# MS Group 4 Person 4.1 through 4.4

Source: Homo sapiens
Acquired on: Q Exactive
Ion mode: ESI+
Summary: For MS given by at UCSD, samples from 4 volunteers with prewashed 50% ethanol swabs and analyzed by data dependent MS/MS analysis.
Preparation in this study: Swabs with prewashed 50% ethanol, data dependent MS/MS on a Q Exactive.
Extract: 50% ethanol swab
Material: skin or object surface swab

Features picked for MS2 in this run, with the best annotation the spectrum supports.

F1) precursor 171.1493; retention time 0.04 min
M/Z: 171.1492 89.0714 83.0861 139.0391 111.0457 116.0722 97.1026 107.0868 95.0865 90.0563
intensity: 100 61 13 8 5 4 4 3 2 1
ann: [C9H19N2O+ precursor] [C3H9N2O+] [C6H11+] - - - - - - -
Interpretation: Likely formula C9H18N2O ([M+H]+, ion C9H19N2O+).
Possible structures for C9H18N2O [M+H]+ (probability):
- 3-Cyclohexyl-1,1-dimethylurea, CN(C)C(=O)NC1CCCCC1: 25%
- 1-Cyclohexyl-3-ethylurea, CCNC(=O)NC1CCCCC1: 5%
- something else: 70%

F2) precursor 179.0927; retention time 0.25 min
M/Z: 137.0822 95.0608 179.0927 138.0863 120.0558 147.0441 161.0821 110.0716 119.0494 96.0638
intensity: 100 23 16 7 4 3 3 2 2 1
ann: [C6H9N4+] [C5H7N2+] [C8H11N4O+ precursor] - - - - - - -
Interpretation: Composition C8H11N4O+; not identified further.

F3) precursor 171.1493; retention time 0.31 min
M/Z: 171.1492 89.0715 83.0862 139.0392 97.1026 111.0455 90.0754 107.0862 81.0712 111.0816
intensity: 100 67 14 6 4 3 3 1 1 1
ann: [C9H19N2O+ precursor] [C3H9N2O+] [C6H11+] - - - - - - -
Interpretation: Likely formula C9H18N2O ([M+H]+, ion C9H19N2O+).
Possible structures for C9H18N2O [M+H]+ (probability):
- 3-Cyclohexyl-1,1-dimethylurea, CN(C)C(=O)NC1CCCCC1: 25%
- 1-Cyclohexyl-3-ethylurea, CCNC(=O)NC1CCCCC1: 5%
- something else: 70%

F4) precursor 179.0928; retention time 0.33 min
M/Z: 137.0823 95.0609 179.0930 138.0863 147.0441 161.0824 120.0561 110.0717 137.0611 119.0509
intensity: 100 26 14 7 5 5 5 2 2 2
ann: [C6H9N4+] [C5H7N2+] [C8H11N4O+ precursor] - - [C8H9N4+] [C6H6N3+] - - -
Interpretation: Composition C8H11N4O+; not identified further.

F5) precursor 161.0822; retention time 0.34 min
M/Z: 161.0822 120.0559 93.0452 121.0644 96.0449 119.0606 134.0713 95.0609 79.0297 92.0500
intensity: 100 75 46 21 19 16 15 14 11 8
ann: [C8H9N4+ precursor] [C6H6N3+] [C5H5N2+] [C6H7N3+•] - [C7H7N2+] [C7H8N3+] [C5H7N2+] [C4H3N2+] [C6H6N+]
Interpretation: Composition C8H9N4+; not identified further.

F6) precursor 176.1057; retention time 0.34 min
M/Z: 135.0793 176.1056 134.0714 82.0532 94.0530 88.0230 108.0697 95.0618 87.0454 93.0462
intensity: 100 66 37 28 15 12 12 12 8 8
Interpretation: Unassigned.

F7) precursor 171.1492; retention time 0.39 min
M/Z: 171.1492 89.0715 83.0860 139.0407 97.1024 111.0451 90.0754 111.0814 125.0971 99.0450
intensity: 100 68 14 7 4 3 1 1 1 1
ann: [C9H19N2O+ precursor] [C3H9N2O+] [C6H11+] - - - - - - -
Interpretation: Likely formula C9H18N2O ([M+H]+, ion C9H19N2O+).
Possible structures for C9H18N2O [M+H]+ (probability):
- 3-Cyclohexyl-1,1-dimethylurea, CN(C)C(=O)NC1CCCCC1: 25%
- 1-Cyclohexyl-3-ethylurea, CCNC(=O)NC1CCCCC1: 5%
- something else: 70%

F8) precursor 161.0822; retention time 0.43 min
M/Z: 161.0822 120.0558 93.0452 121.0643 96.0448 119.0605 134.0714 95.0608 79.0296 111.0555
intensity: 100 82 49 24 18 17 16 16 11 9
ann: [C8H9N4+ precursor] [C6H6N3+] [C5H5N2+] [C6H7N3+•] - [C7H7N2+] [C7H8N3+] [C5H7N2+] [C4H3N2+] -
Interpretation: Composition C8H9N4+; not identified further.

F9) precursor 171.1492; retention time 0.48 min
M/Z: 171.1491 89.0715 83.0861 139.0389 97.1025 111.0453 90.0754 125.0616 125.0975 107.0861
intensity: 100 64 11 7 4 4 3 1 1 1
ann: [C9H19N2O+ precursor] [C3H9N2O+] [C6H11+] - - - - - - -
Interpretation: Likely formula C9H18N2O ([M+H]+, ion C9H19N2O+).
Possible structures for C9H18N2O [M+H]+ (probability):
- 3-Cyclohexyl-1,1-dimethylurea, CN(C)C(=O)NC1CCCCC1: 25%
- 1-Cyclohexyl-3-ethylurea, CCNC(=O)NC1CCCCC1: 5%
- something else: 70%

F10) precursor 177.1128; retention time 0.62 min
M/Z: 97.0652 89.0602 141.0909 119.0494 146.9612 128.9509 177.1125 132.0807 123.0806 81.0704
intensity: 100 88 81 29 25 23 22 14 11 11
ann: [C6H9O+] [C4H9O2+] [C8H13O2+] - - - - - [C8H11O+] [C6H9+]
Interpretation: Composition C8H17O4+; not identified further.

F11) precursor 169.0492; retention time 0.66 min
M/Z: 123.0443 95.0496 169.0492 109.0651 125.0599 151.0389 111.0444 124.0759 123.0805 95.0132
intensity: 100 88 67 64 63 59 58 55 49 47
ann: [C7H7O2+] [C6H7O+] [C8H9O4+ precursor] - [C7H9O2+] [C8H7O3+] [C6H7O2+] - - [C5H3O2+]
Interpretation: Composition C8H9O4+; not identified further.

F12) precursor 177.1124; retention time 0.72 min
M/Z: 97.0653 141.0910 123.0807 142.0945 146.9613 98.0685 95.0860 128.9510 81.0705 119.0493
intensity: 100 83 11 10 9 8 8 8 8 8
ann: [C6H9O+] [C8H13O2+] [C8H11O+] - - - [C7H11+] - [C6H9+] -
Interpretation: Likely formula C8H16O4 ([M+H]+, ion C8H17O4+).
Possible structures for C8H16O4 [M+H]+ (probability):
- CC(O)C1(O)CCC(O)OC1C (in silico): 18%
- 2,3-Dihydropyrenophorolic acid, CC(O)CCC(O)CCC(=O)O: 4%
- something else: 78%

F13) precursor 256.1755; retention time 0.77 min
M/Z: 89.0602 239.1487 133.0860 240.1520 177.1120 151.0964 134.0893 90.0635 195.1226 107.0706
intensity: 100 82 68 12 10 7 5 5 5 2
ann: [C4H9O2+] [C10H23O6+] - - - [C6H15O4+] - - [C8H19O5+] -
Interpretation: [M+NH4]+ of C10H22O6: pentaethylene glycol, OCCOCCOCCOCCOCCO. Likely class: Organooxygen compounds.
Possible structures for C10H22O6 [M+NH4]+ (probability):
- pentaethylene glycol, OCCOCCOCCOCCOCCO: 91%
- something else: 9%

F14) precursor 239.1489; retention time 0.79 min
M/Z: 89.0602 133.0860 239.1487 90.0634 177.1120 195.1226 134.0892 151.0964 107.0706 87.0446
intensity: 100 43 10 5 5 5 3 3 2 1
ann: [C4H9O2+] - [C10H23O6+ precursor] - - [C8H19O5+] - - - -
Interpretation: Composition C10H23O6+; not identified further. Likely class: Organooxygen compounds. May be an in-source fragment.

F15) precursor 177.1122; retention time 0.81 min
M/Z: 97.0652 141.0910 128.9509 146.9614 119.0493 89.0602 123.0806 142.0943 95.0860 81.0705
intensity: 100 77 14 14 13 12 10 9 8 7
ann: [C6H9O+] [C8H13O2+] - - - [C4H9O2+] [C8H11O+] - [C7H11+] [C6H9+]
Interpretation: Likely formula C8H16O4 ([M+H]+, ion C8H17O4+).
Possible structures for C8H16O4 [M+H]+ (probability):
- CC(O)C1(O)CCC(O)OC1C (in silico): 18%
- 2,3-Dihydropyrenophorolic acid, CC(O)CCC(O)CCC(=O)O: 4%
- something else: 78%

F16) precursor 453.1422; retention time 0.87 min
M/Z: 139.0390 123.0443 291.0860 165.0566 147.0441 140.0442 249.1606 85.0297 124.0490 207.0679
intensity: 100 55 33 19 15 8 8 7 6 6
ann: [C7H7O3+] [C7H7O2+] [C15H15O6+] - [C9H7O2+] - - - - -
Interpretation: Likely formula C21H24O11 ([M+H]+, ion C21H25O11+). Likely class: Flavonoids.
Possible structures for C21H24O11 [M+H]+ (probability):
- Catechin 7-O-glucopyranoside, OCC1OC(Oc2cc(O)c3c(c2)OC(c2ccc(O)c(O)c2)C(O)C3)C(O)C(O)C1O: 50%
- Catechin-5-O-glucoside, OCC1OC(Oc2cc(O)cc3c2CC(O)C(c2ccc(O)c(O)c2)O3)C(O)C(O)C1O: 17%
- Catechin 4'-O-glucopyranoside, OCC1OC(Oc2ccc(C3Oc4cc(O)cc(O)c4CC3O)cc2O)C(O)C(O)C1O: 7%
- Catechin 3'-glucoside, OCC1OC(Oc2cc(C3Oc4cc(O)cc(O)c4CC3O)ccc2O)C(O)C(O)C1O: 5%
- something else: 21%

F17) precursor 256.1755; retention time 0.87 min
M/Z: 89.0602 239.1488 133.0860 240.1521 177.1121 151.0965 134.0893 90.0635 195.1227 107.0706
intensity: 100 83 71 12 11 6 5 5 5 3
ann: [C4H9O2+] [C10H23O6+] - - - [C6H15O4+] - - [C8H19O5+] -
Interpretation: [M+NH4]+ of C10H22O6: pentaethylene glycol, OCCOCCOCCOCCOCCO. Likely class: Organooxygen compounds.
Possible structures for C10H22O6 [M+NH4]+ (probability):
- pentaethylene glycol, OCCOCCOCCOCCOCCO: 91%
- something else: 9%

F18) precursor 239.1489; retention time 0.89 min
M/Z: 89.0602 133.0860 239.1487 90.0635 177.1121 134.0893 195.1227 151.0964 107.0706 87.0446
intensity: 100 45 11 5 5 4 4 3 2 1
ann: [C4H9O2+] - [C10H23O6+ precursor] - - - - - - -
Interpretation: Composition C10H23O6+; not identified further. Likely class: Organooxygen compounds. May be an in-source fragment.

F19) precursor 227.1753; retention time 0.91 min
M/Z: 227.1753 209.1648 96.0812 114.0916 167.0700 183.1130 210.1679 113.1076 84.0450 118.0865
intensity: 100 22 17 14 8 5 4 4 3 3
ann: [C12H23N2O2+ precursor] [C12H21N2O+] [C6H10N+] [C6H12NO+] - [C9H15N2O2+] - [C6H13N2+] [C4H6NO+] [C5H12NO2+]
Interpretation: Composition C12H23N2O2+; not identified further.

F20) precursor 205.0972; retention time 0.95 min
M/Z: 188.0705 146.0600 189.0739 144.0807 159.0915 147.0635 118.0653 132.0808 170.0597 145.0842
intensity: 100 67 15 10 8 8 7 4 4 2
ann: [C11H10NO2+] [C9H8NO+] - [C10H10N+] [C10H11N2+] - [C8H8N+] [C9H10N+] [C11H8NO+] -
Interpretation: Tryptophan, C11H12N2O2, [M+H]+, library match (level 2). SMILES NC(Cc1c[nH]c2ccccc12)C(=O)O Alternative with the same formula: O=C(O)CNCc1c[nH]c2ccccc12. Belongs to Organoheterocyclic compounds > Indoles and derivatives.

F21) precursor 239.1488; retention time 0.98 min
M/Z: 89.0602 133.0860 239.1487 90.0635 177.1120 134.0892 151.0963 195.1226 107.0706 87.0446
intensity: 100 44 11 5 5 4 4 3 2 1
ann: [C4H9O2+] - [C10H23O6+ precursor] - - - - - - -
Interpretation: Composition C10H23O6+; not identified further. Likely class: Organooxygen compounds. May be an in-source fragment.

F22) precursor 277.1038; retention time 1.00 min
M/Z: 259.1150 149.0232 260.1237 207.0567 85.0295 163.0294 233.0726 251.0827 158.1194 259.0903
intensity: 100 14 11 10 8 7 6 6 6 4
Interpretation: No confident match or formula.

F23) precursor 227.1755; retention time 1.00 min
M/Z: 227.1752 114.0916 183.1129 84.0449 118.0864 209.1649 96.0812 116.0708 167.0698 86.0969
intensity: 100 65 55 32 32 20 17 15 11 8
ann: [C12H23N2O2+ precursor] [C6H12NO+] [C9H15N2O2+] [C4H6NO+] [C5H12NO2+] [C12H21N2O+] [C6H10N+] [C5H10NO2+] - [C5H12N+]
Interpretation: Composition C12H23N2O2+; not identified further.

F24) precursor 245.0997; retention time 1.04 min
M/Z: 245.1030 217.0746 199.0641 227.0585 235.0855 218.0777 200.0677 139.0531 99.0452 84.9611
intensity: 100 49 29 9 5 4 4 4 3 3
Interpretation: Unknown.

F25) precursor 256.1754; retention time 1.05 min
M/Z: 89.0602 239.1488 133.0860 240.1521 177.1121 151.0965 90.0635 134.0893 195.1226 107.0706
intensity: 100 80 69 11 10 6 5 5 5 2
ann: [C4H9O2+] [C10H23O6+] - - - [C6H15O4+] - - [C8H19O5+] -
Interpretation: [M+NH4]+ of C10H22O6: pentaethylene glycol, OCCOCCOCCOCCOCCO. Likely class: Organooxygen compounds.
Possible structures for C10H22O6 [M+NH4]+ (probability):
- pentaethylene glycol, OCCOCCOCCOCCOCCO: 91%
- something else: 9%

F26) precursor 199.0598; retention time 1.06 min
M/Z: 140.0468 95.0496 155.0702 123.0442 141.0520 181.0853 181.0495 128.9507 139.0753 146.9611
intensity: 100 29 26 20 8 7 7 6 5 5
ann: [C7H8O3+•] [C6H7O+] [C8H11O3+] [C7H7O2+] - - [C9H9O4+] - - -
Interpretation: [M+H]+ of C9H10O5. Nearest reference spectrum Syringic acid, COc1cc(C(=O)O)cc(OC)c1O; the fit is partial, so an isomer is as likely. Compound class: Benzene and substituted derivatives.

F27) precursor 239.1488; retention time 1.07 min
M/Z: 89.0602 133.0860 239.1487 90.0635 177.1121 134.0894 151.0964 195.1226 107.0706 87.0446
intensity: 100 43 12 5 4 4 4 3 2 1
ann: [C4H9O2+] - [C10H23O6+ precursor] - - - - - - -
Interpretation: Composition C10H23O6+; not identified further. Likely class: Organooxygen compounds. May be an in-source fragment.

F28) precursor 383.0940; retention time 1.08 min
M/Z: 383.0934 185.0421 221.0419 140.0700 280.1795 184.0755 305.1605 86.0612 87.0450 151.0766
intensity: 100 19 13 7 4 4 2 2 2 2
ann: [C15H20NaO10+ precursor] [C6H10NaO5+] [C9H10NaO5+] - - - - - [C4H7O2+] [C9H11O2+]
Interpretation: Likely formula C15H20O10 ([M+Na]+, ion C15H20NaO10+).
Possible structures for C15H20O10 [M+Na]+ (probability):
- Benzoic acid + 1O, 2MeO, O-Hex, COc1cc(C(=O)OC2OC(CO)C(O)C(O)C2O)cc(OC)c1O: 10%
- Glucosyringic acid, COc1cc(C(=O)O)cc(OC)c1OC1OC(CO)C(O)C(O)C1O: 8%
- something else: 82%

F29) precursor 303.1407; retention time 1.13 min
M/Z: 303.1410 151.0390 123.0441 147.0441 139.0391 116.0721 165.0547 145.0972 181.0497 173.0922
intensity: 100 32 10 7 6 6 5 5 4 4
ann: [C12H24NaO7+ precursor] [C8H7O3+] [C7H7O2+] [C9H7O2+] [C7H7O3+] - [C9H9O3+] - - -
Interpretation: Likely formula C12H24O7 ([M+Na]+, ion C12H24NaO7+). Another ion of the same compound would help confirm this.

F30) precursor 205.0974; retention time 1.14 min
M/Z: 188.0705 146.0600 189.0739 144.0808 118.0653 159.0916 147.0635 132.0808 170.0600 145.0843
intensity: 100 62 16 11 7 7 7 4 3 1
ann: [C11H10NO2+] [C9H8NO+] - [C10H10N+] [C8H8N+] [C10H11N2+] - [C9H10N+] [C11H8NO+] -
Interpretation: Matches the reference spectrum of Tryptophan. Formula C11H12N2O2, ion [M+H]+, structure NC(Cc1c[nH]c2ccccc12)C(=O)O. The spectrum does not separate it from O=C(O)CNCc1c[nH]c2ccccc12. Belongs to Organoheterocyclic compounds > Indoles and derivatives.
